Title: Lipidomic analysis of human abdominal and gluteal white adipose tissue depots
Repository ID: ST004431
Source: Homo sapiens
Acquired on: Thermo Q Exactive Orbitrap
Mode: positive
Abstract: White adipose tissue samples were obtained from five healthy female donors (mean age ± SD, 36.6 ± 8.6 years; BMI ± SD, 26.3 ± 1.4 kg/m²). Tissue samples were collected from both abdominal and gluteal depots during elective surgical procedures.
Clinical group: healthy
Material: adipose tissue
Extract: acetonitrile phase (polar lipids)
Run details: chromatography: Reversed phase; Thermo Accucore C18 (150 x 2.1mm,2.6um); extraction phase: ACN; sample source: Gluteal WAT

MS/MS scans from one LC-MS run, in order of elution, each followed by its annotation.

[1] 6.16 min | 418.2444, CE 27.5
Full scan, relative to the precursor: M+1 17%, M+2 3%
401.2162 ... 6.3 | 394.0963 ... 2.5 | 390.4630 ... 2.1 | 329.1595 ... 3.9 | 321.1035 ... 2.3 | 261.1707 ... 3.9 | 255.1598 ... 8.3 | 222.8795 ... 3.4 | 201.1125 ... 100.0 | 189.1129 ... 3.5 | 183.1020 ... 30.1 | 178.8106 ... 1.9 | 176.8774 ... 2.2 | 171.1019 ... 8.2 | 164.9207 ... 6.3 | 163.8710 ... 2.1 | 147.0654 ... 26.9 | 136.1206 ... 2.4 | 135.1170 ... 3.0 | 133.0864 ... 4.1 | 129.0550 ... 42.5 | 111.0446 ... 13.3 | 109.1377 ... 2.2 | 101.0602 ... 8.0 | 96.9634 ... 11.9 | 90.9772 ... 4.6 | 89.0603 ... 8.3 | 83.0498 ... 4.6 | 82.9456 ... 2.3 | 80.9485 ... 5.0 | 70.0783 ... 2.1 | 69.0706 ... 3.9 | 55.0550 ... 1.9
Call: The ion is C20H36NO8+.
Assigned peaks: 255.1598: C14H23O4+ (loss of C6H13NO4); 201.1125: C10H17O4+; 183.1020: C10H15O3+; 171.1019: C9H15O3+; 147.0654: C6H11O4+; 133.0864: C6H13O3+; 129.0550: C6H9O3+; 111.0446: C6H7O2+; 101.0602: C5H9O2+; 89.0603: C4H9O2+; 83.0498: C5H7O+

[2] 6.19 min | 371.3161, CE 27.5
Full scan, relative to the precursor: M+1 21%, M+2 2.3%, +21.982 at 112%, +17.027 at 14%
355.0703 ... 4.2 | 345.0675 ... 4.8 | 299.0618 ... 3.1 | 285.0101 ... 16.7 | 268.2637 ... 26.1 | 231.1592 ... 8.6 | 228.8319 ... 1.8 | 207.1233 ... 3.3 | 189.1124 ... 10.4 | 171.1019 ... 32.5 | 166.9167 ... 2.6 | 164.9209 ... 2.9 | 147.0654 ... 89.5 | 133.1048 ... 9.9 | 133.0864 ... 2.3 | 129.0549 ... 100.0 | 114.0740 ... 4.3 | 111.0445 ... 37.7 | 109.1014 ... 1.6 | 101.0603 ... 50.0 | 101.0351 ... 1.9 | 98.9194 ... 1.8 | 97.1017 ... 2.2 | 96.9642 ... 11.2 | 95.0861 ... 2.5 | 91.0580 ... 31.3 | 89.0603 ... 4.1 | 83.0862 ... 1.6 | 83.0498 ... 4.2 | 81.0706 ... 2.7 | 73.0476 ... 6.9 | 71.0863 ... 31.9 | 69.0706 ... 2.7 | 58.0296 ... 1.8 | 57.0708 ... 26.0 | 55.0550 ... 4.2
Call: [M+H]+ of C22H42O4. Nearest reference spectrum Di(2-ethylhexyl) adipate, CCCCC(CC)COC(=O)CCCCC(=O)OCC(CC)CCCC; the fit is partial, so an isomer is as likely.
Assigned peaks: 147.0654: C6H11O4+; 129.0549: C6H9O3+; 111.0445: C6H7O2+; 101.0603: C5H9O2+; 71.0863: C5H11+; 69.0706: C5H9+; 57.0708: C4H9+; 55.0550: C4H7+

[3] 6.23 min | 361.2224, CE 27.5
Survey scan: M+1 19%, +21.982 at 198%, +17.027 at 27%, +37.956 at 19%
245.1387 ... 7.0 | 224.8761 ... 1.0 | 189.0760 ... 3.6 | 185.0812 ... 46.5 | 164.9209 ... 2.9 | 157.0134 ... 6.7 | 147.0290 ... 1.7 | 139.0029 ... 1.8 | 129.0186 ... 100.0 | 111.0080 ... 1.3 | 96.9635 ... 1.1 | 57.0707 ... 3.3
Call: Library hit: Tributyl citrate; C18H32O7; [M+H]+; CCCCOC(=O)CC(O)(CC(=O)OCCCC)C(=O)OCCCC. Belongs to Organic acids and derivatives / Carboxylic acids and derivatives.
Assigned peaks: 185.0812: C9H13O4+ (loss of C9H20O3); 157.0134: C6H5O5+; 129.0186: C5H5O4+; 111.0080: C5H3O3+; 57.0707: C4H9+ (piece *CCCC)

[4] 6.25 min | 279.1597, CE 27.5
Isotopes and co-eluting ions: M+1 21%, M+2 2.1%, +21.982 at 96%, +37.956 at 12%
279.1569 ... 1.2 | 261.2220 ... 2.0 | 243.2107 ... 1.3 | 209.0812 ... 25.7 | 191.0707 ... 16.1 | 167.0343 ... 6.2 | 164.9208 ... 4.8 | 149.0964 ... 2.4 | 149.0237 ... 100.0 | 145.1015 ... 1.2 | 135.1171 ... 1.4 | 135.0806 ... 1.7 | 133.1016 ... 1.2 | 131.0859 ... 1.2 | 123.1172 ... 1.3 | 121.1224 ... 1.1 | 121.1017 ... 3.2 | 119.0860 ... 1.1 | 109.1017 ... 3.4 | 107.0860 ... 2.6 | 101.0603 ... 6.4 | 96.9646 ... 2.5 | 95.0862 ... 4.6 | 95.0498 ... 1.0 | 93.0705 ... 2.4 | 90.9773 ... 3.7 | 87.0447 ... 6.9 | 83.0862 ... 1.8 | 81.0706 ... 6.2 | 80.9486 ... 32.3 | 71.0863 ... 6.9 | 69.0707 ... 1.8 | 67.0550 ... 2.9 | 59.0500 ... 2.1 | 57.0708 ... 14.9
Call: C16H23O4+; most likely C16H22O4 as [M+H]+. No structure assigned.
Chance of each structure for C16H22O4 [M+H]+: 2-O-pentan-2-yl 1-O-propyl benzene-1,2-dicarboxylate, CCCOC(=O)c1ccccc1C(=O)OC(C)CCC: 6%; Dibutyl phthalate, CCCCOC(=O)c1ccccc1C(=O)OCCCC: 4%; Diisobutyl phthalate, CC(C)COC(=O)c1ccccc1C(=O)OCC(C)C: 3%; none of these: 87%
Assigned peaks: 279.1569: C16H23O4+ (precursor); 209.0812: C11H13O4+ (loss of C5H10); 191.0707: C11H11O3+ (loss of C5H12O); 167.0343: C8H7O4+ (loss of C8H16); 149.0237: C8H5O3+ (loss of C8H18O); 101.0603: C5H9O2+ (loss of C11H14O2); 95.0862: C7H11+ (loss of C9H12O4); 87.0447: C4H7O2+ (loss of C12H16O2); 81.0706: C6H9+ (loss of C10H14O4); 71.0863: C5H11+; 57.0708: C4H9+

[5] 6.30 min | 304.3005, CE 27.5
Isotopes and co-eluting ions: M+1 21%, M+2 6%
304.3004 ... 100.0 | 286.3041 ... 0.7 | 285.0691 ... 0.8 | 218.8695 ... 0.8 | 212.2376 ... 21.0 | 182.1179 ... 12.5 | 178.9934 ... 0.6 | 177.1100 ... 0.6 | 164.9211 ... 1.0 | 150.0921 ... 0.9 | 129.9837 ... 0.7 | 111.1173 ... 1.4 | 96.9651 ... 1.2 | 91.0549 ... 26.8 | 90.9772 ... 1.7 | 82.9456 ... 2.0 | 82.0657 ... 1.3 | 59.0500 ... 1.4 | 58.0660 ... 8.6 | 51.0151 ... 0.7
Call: [M]+ of C21H38N: Benzododecinium, CCCCCCCCCCCC[N+](C)(C)Cc1ccccc1, or an isomer much like it. Class: Benzene and substituted derivatives.
Chance of each structure for C21H38N [M]+: Benzododecinium, CCCCCCCCCCCC[N+](C)(C)Cc1ccccc1: 99%; none of these: 1%
Assigned peaks: 304.3004: C21H38N+ (precursor); 212.2376: C14H30N+ (loss of C7H8); 111.1173: C8H15+ (loss of C13H23N); 91.0549: C7H7+; 82.0657: C5H8N+; 58.0660: C3H8N+

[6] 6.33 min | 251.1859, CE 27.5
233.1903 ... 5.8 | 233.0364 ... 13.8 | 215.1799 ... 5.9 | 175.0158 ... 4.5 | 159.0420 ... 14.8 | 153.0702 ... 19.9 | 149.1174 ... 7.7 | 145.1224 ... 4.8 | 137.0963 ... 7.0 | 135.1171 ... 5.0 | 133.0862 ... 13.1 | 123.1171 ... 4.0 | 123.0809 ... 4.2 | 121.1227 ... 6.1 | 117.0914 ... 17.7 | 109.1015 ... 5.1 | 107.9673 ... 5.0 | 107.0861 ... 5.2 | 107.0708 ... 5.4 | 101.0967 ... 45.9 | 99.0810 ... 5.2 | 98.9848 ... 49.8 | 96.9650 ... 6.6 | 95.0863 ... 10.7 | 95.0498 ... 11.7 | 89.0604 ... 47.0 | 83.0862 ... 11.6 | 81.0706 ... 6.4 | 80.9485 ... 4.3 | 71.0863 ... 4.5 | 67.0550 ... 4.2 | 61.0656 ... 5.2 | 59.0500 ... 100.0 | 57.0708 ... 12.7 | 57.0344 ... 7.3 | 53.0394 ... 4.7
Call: C12H27O5+; most likely C12H26O5 as [M+H]+. No structure assigned.
Assigned peaks: 149.1174: C7H17O3+ (loss of C5H10O2); 145.1224: C8H17O2+ (loss of C4H10O3); 137.0963: C9H13O+ (loss of C3H14O4); 135.1171: C10H15+ (loss of C2H12O5); 133.0862: C6H13O3+ (loss of C6H14O2); 123.0809: C8H11O+ (loss of C4H16O4); 117.0914: C6H13O2+ (loss of C6H14O3); 109.1015: C8H13+ (loss of C4H14O5); 107.0861: C8H11+ (loss of C4H16O5); 107.0708: C4H11O3+ (loss of C8H16O2); 101.0967: C6H13O+ (loss of C6H14O4); 99.0810: C6H11O+ (loss of C6H16O4); 95.0863: C7H11+ (loss of C5H16O5); 95.0498: C6H7O+ (loss of C6H20O4); 89.0604: C4H9O2+ (loss of C8H18O3); 83.0862: C6H11+ (loss of C6H16O5); 81.0706: C6H9+ (loss of C6H18O5); 71.0863: C5H11+ (loss of C7H16O5); 67.0550: C5H7+ (loss of C7H20O5); 61.0656: C3H9O+ (loss of C9H18O4); 59.0500: C3H7O+ (loss of C9H20O4); 57.0708: C4H9+ (loss of C8H18O5); 57.0344: C3H5O+ (loss of C9H22O4); 53.0394: C4H5+ (loss of C8H22O5)

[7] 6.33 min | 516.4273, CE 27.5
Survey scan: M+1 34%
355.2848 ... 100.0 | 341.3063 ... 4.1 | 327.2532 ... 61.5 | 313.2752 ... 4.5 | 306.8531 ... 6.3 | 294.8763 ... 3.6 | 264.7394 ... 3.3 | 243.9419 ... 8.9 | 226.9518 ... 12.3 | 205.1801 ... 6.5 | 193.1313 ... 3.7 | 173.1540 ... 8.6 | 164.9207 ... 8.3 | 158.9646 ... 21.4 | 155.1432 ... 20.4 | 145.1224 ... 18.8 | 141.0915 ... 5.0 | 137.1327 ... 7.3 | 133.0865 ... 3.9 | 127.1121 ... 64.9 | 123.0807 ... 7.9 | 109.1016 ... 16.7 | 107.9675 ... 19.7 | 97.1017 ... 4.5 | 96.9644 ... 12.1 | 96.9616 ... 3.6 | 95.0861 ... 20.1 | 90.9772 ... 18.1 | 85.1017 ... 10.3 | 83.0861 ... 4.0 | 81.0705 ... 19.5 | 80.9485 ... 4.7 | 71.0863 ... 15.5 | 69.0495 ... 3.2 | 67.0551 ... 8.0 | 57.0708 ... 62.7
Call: C29H58NO6+; most likely C29H54O6 as [M+NH4]+. No structure assigned. Class: Glycerolipids.
Assigned peaks: 355.2848: C21H39O4+ (loss of C8H19NO2); 341.3063: C21H41O3+ (loss of C8H17NO3); 327.2532: C19H35O4+ (loss of C10H23NO2); 313.2752: C19H37O3+; 205.1801: C11H25O3+; 173.1540: C10H21O2+; 155.1432: C10H19O+; 145.1224: C8H17O2+; 141.0915: C8H13O2+; 137.1327: C10H17+; 127.1121: C8H15O+; 123.0807: C8H11O+; 109.1016: C8H13+; 97.1017: C7H13+; 95.0861: C7H11+; 85.1017: C6H13+; 81.0705: C6H9+; 71.0863: C5H11+; 67.0551: C5H7+; 57.0708: C4H9+

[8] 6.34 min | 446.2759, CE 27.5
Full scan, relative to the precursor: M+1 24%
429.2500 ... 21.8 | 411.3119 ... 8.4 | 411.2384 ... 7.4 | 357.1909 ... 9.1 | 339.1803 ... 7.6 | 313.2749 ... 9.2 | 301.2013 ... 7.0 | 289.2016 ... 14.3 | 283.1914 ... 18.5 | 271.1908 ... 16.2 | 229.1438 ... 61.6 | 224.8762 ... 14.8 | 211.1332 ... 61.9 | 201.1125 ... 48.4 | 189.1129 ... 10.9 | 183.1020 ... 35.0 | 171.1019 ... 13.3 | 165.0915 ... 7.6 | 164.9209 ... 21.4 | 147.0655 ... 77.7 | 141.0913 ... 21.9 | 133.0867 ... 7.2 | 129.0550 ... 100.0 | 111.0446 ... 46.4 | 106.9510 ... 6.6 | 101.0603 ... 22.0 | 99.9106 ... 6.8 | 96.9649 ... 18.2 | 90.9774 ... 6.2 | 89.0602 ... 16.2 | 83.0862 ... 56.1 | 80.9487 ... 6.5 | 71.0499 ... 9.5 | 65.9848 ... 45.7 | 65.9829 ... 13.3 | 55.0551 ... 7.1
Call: C22H40NO8+; most likely C22H36O8 as [M+NH4]+. No structure assigned.
Chance of each structure for C22H36O8 [M+NH4]+: O=C1CCCCC(=O)OCCCCOC(=O)CCCCC(=O)OCCCCCCO1 (in silico): 9%; CC1(C)COC(=O)CCCCC(=O)OCC(C)(C)COC(=O)CCCCC(=O)OC1: 4%; O=C1CCCCCCC(=O)OCCCCOC(=O)CCCCC(=O)OCCCCO1 (in silico): 3%; none of these: 84%
Assigned peaks: 429.2500: C22H37O8+ (loss of NH3); 411.2384: C22H35O7+ (loss of H2O + NH3); 313.2749: C19H37O3+ (loss of C3H3NO5); 301.2013: C16H29O5+ (loss of C6H11NO3); 289.2016: C15H29O5+ (loss of C7H11NO3); 283.1914: C16H27O4+ (loss of C6H13NO4); 271.1908: C15H27O4+ (loss of C7H13NO4); 229.1438: C12H21O4+; 211.1332: C12H19O3+; 201.1125: C10H17O4+; 189.1129: C9H17O4+; 183.1020: C10H15O3+; 171.1019: C9H15O3+; 165.0915: C10H13O2+; 147.0655: C6H11O4+; 141.0913: C8H13O2+; 133.0867: C6H13O3+; 129.0550: C6H9O3+; 111.0446: C6H7O2+; 101.0603: C5H9O2+; 89.0602: C4H9O2+; 83.0862: C6H11+; 71.0499: C4H7O+; 55.0551: C4H7+

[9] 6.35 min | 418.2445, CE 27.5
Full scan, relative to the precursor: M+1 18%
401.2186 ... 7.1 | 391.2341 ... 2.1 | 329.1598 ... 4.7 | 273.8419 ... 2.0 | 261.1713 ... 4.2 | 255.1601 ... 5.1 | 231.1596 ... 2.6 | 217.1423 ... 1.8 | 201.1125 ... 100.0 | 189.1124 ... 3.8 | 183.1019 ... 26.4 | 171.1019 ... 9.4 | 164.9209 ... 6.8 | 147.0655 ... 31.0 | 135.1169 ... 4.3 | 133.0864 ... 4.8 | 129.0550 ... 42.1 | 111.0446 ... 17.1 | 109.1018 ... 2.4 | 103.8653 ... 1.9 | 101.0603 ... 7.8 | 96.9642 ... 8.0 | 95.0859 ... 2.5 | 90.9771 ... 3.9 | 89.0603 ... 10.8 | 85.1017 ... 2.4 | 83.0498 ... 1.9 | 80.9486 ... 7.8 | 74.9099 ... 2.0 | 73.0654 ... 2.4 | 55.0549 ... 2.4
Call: The ion is C20H36NO8+.
Assigned peaks: 401.2186: C20H33O8+ (loss of NH3); 329.1598: C16H25O7+ (loss of C4H11NO); 261.1713: C13H25O5+ (loss of C7H11NO3); 255.1601: C14H23O4+ (loss of C6H13NO4); 201.1125: C10H17O4+; 183.1019: C10H15O3+; 171.1019: C9H15O3+; 147.0655: C6H11O4+; 135.1169: C10H15+; 133.0864: C6H13O3+; 129.0550: C6H9O3+; 111.0446: C6H7O2+; 101.0603: C5H9O2+; 89.0603: C4H9O2+

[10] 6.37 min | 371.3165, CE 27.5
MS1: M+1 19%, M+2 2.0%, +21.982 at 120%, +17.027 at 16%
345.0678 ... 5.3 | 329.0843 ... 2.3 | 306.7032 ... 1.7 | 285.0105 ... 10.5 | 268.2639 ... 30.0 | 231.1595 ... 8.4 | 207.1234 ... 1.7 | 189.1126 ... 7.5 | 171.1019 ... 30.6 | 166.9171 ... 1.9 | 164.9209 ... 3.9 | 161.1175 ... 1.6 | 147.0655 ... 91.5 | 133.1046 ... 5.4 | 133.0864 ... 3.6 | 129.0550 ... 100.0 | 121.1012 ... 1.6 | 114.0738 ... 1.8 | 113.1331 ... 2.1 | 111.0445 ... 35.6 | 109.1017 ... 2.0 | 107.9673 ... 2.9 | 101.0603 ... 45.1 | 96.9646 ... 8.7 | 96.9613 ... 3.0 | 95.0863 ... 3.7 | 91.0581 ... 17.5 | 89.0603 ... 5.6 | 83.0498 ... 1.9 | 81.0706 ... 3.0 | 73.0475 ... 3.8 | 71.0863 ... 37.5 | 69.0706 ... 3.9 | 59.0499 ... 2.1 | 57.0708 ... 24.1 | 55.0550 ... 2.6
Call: Tentative: Di(2-ethylhexyl) adipate (C22H42O4, [M+H]+), CCCCC(CC)COC(=O)CCCCC(=O)OCC(CC)CCCC, or a close isomer.
Assigned peaks: 147.0655: C6H11O4+; 129.0550: C6H9O3+; 111.0445: C6H7O2+; 101.0603: C5H9O2+; 71.0863: C5H11+; 69.0706: C5H9+; 57.0708: C4H9+; 55.0550: C4H7+

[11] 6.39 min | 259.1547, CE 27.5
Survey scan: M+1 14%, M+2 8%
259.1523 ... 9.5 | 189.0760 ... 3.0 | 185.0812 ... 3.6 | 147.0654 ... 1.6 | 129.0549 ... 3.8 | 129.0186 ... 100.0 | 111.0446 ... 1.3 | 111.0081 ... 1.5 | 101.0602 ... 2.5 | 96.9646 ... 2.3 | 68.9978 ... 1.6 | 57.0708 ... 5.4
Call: C13H23O5+; most likely C13H22O5 as [M+H]+. No structure assigned.
Chance of each structure for C13H22O5 [M+H]+: bis(2-methylpropyl) 3-oxopentanedioate, CC(C)COC(=O)CC(=O)CC(=O)OCC(C)C: 9%; dibutyl 3-oxopentanedioate, CCCCOC(=O)CC(=O)CC(=O)OCCCC: 8%; dibutyl 2-acetylpropanedioate, CCCCOC(=O)C(C(C)=O)C(=O)OCCCC: 6%; bis(2-methylpropyl) 2-acetylpropanedioate, CC(=O)C(C(=O)OCC(C)C)C(=O)OCC(C)C: 5%; none of these: 72%
Assigned peaks: 259.1523: C13H23O5+ (precursor); 129.0186: C5H5O4+ (loss of C8H18O); 57.0708: C4H9+

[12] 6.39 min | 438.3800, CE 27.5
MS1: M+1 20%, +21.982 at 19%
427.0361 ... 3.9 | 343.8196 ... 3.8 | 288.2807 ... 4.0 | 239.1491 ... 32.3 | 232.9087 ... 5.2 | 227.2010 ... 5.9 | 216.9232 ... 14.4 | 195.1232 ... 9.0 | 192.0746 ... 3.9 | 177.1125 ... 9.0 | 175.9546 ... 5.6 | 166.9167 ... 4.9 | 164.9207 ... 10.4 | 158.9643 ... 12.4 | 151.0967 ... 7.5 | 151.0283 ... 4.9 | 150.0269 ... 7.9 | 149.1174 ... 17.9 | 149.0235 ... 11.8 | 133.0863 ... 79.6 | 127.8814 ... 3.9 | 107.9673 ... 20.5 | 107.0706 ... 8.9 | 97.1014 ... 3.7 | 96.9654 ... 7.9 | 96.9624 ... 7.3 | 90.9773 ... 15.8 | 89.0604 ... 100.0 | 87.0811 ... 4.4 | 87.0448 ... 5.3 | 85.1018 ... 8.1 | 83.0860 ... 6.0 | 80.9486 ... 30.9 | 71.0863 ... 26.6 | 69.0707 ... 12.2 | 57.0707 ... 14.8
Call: C23H52NO6+; most likely C23H48O6 as [M+NH4]+. No structure assigned. Class: Organooxygen compounds.
Chance of each structure for C23H48O6 [M+NH4]+: 2-[2-[2-[2-(2-tridecoxyethoxy)ethoxy]ethoxy]ethoxy]ethanol, CCCCCCCCCCCCCOCCOCCOCCOCCOCCO: 30%; CCCCCCCCCCCC(C)OCCOCCOCCOCCOCCO (in silico): 7%; none of these: 63%
Assigned peaks: 239.1491: C10H23O6+ (loss of C13H29N); 227.2010: C14H27O2+; 195.1232: C8H19O5+; 151.0967: C6H15O4+; 149.1174: C7H17O3+; 107.0706: C4H11O3+; 87.0811: C5H11O+; 87.0448: C4H7O2+; 85.1018: C6H13+; 83.0860: C6H11+; 71.0863: C5H11+; 69.0707: C5H9+; 57.0707: C4H9+

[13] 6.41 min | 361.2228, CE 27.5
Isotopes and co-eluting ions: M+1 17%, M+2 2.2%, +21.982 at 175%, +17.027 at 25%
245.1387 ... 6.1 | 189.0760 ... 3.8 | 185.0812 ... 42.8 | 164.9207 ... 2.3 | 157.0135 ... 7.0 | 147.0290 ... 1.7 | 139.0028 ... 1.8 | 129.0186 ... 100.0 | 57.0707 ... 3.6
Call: [M+H]+ of Tributyl citrate (C18H32O7); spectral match. C(C)CCOC(=O)CC(O)(CC(=O)OCCCC)C(=O)OCCCC.
Assigned peaks: 185.0812: C9H13O4+ (loss of C9H20O3); 157.0135: C6H5O5+; 129.0186: C5H5O4+; 57.0707: C4H9+ (piece *CCCC)

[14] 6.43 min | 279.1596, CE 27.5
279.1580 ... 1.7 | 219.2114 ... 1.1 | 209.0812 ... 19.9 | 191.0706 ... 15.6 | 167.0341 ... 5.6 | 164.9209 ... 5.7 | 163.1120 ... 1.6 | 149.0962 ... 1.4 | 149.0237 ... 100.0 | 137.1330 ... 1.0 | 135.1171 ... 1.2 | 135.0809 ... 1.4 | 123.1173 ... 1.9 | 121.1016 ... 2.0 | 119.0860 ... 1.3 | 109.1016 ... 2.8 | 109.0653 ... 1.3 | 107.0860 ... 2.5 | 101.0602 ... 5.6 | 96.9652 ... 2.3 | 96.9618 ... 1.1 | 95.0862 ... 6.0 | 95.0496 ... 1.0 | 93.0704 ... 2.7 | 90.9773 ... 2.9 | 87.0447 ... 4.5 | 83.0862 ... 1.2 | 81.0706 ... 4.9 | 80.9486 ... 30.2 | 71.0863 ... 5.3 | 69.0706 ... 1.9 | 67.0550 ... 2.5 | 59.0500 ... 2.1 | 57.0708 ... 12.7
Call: C16H23O4+; most likely C16H22O4 as [M+H]+. No structure assigned.
Chance of each structure for C16H22O4 [M+H]+: 2-O-pentan-2-yl 1-O-propyl benzene-1,2-dicarboxylate, CCCOC(=O)c1ccccc1C(=O)OC(C)CCC: 6%; Dibutyl phthalate, CCCCOC(=O)c1ccccc1C(=O)OCCCC: 4%; Diisobutyl phthalate, CC(C)COC(=O)c1ccccc1C(=O)OCC(C)C: 3%; none of these: 87%
Assigned peaks: 279.1580: C16H23O4+ (precursor); 209.0812: C11H13O4+ (loss of C5H10); 191.0706: C11H11O3+ (loss of C5H12O); 167.0341: C8H7O4+ (loss of C8H16); 149.0237: C8H5O3+ (loss of C8H18O); 101.0602: C5H9O2+ (loss of C11H14O2); 95.0862: C7H11+ (loss of C9H12O4); 87.0447: C4H7O2+ (loss of C12H16O2); 81.0706: C6H9+ (loss of C10H14O4); 71.0863: C5H11+; 57.0708: C4H9+

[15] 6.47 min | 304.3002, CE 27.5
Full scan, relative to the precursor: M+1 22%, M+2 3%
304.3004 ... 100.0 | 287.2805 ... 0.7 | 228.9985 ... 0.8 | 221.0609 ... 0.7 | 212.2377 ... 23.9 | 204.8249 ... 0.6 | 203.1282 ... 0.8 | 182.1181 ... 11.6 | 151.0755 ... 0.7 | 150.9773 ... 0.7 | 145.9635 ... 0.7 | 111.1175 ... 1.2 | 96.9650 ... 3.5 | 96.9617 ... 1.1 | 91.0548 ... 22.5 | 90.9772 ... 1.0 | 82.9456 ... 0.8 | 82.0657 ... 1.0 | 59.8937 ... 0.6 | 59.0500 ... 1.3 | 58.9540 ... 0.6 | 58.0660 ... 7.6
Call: [M]+ of C21H38N: Benzododecinium, CCCCCCCCCCCC[N+](C)(C)Cc1ccccc1, or an isomer much like it. Class: Benzene and substituted derivatives.
Chance of each structure for C21H38N [M]+: Benzododecinium, CCCCCCCCCCCC[N+](C)(C)Cc1ccccc1: 98%; none of these: 2%
Assigned peaks: 304.3004: C21H38N+ (precursor); 212.2377: C14H30N+ (loss of C7H8); 111.1175: C8H15+ (loss of C13H23N); 91.0548: C7H7+; 82.0657: C5H8N+; 58.0660: C3H8N+

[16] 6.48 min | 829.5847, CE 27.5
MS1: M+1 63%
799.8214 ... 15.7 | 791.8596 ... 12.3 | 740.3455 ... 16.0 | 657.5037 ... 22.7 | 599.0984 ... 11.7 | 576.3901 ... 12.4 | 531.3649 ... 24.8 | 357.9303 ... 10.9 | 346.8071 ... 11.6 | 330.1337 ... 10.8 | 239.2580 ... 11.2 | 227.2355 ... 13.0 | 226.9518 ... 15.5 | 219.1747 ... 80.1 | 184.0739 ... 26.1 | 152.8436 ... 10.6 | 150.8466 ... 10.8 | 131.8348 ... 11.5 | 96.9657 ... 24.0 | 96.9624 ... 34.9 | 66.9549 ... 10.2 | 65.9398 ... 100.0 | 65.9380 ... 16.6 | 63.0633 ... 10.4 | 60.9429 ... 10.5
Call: Unassigned.

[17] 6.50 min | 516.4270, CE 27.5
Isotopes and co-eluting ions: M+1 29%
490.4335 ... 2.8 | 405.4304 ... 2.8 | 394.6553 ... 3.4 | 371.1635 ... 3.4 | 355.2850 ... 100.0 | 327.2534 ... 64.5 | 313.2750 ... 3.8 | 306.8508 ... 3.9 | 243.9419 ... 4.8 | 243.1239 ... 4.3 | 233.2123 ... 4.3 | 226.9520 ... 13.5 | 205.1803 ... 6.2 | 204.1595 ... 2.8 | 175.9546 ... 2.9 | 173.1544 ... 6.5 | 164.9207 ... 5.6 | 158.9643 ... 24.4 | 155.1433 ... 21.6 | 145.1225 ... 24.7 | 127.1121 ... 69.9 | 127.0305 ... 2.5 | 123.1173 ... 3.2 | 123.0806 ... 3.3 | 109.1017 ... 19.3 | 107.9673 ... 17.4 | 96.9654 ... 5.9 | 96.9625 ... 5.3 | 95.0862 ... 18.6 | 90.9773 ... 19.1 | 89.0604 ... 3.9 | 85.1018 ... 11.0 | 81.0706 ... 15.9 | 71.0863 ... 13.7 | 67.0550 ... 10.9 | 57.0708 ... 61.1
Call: C29H58NO6+; most likely C29H54O6 as [M+NH4]+. No structure assigned. Class: Glycerolipids.
Assigned peaks: 355.2850: C21H39O4+ (loss of C8H19NO2); 327.2534: C19H35O4+ (loss of C10H23NO2); 243.1239: C12H19O5+; 233.2123: C13H29O3+; 205.1803: C11H25O3+; 173.1544: C10H21O2+; 155.1433: C10H19O+; 145.1225: C8H17O2+; 127.1121: C8H15O+; 109.1017: C8H13+; 95.0862: C7H11+; 85.1018: C6H13+; 81.0706: C6H9+; 71.0863: C5H11+; 67.0550: C5H7+; 57.0708: C4H9+

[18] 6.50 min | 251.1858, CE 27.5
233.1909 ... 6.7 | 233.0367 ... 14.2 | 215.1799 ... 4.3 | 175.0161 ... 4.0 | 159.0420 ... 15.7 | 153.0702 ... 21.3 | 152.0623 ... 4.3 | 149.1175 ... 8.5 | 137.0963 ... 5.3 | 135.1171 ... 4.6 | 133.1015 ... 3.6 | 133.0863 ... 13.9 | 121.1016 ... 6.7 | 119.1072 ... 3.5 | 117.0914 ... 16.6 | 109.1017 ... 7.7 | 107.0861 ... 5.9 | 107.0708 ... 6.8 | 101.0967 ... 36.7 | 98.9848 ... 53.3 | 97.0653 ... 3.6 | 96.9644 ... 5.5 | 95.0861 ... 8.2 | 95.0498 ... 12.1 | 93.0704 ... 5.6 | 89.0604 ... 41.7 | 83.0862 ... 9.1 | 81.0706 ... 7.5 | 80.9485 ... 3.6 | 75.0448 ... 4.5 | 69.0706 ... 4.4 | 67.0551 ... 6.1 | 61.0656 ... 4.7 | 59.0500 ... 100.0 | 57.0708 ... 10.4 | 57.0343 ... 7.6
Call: C12H27O5+; most likely C12H26O5 as [M+H]+. No structure assigned.
Assigned peaks: 149.1175: C7H17O3+ (loss of C5H10O2); 137.0963: C9H13O+ (loss of C3H14O4); 135.1171: C10H15+ (loss of C2H12O5); 133.0863: C6H13O3+ (loss of C6H14O2); 121.1016: C9H13+ (loss of C3H14O5); 117.0914: C6H13O2+ (loss of C6H14O3); 109.1017: C8H13+ (loss of C4H14O5); 107.0861: C8H11+ (loss of C4H16O5); 107.0708: C4H11O3+ (loss of C8H16O2); 101.0967: C6H13O+ (loss of C6H14O4); 95.0861: C7H11+ (loss of C5H16O5); 95.0498: C6H7O+ (loss of C6H20O4); 93.0704: C7H9+ (loss of C5H18O5); 89.0604: C4H9O2+ (loss of C8H18O3); 83.0862: C6H11+ (loss of C6H16O5); 81.0706: C6H9+ (loss of C6H18O5); 75.0448: C3H7O2+ (loss of C9H20O3); 69.0706: C5H9+ (loss of C7H18O5); 67.0551: C5H7+ (loss of C7H20O5); 61.0656: C3H9O+ (loss of C9H18O4); 59.0500: C3H7O+ (loss of C9H20O4); 57.0708: C4H9+ (loss of C8H18O5); 57.0343: C3H5O+ (loss of C9H22O4)
